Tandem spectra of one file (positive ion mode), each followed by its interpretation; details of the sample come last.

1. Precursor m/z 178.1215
91.054 <12.08> = C7H7+ loss of C4H9NO
119.048 <36.87> = C8H7O+ loss of C3H9N
128.070 <0.87>
146.080 <1.01>
160.111 <1.94> = C11H14N+ loss of H2O
178.121 <100.00> = C11H16NO+ precursor
Which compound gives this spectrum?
Ion formula C11H16NO+; adduct and structure open. It comes off at 0.7 min.
Chance of each structure for C11H16NO [M]+: (2-formylphenyl)methyl-trimethylazanium, C[N+](C)(C)Cc1ccccc1C=O: 25% | [(E)-2-(4-hydroxyphenyl)ethenyl]-trimethylazanium, C[N+](C)(C)C=Cc1ccc(O)cc1: 6% | trimethyl(phenacyl)azanium, C[N+](C)(C)CC(=O)c1ccccc1: 5% | trimethyl-(4-methylbenzoyl)azanium, Cc1ccc(C(=O)[N+](C)(C)C)cc1: 4% | other: 60%

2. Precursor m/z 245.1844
80.948 <3.42>
82.944 <4.57>
83.085 <3.73> = C6H11+
100.111 <81.79> = C6H14N+
117.138 <6.65> = C6H17N2+
164.929 <3.19>
209.163 <18.51> = C12H21N2O+ loss of 2 H2O
210.148 <3.19>
227.174 <9.87> = C12H23N2O2+ loss of H2O
245.184 <100.00> = C12H25N2O3+ precursor
Identity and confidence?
Ion C12H25N2O3+, likely [M+H]+ of C12H24N2O3; structure open. It comes off at 0.7 min.
Chance of each structure for C12H24N2O3 [M+H]+: 6-(6-aminohexylamino)-6-oxohexanoic acid, NCCCCCCNC(=O)CCCCC(=O)O (in silico): 22% | other: 78%

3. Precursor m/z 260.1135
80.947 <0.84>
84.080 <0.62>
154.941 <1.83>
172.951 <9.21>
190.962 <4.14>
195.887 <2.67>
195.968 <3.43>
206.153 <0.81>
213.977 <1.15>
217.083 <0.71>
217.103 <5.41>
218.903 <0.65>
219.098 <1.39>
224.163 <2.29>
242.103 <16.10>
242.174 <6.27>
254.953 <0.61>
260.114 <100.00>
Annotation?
Not annotated. It comes off at 0.7 min.

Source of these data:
Source given for the study: environmental samples
Instrument: Q Exactive
Preparation in this study: PPL solid-phase extraction of seawater and aerosol samples, methanol elution, LC-MS on Q Exactive.
Extract: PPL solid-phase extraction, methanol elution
Time: bloom 2B
Data set: IIN - MART2018 Sea Spray Aerosol
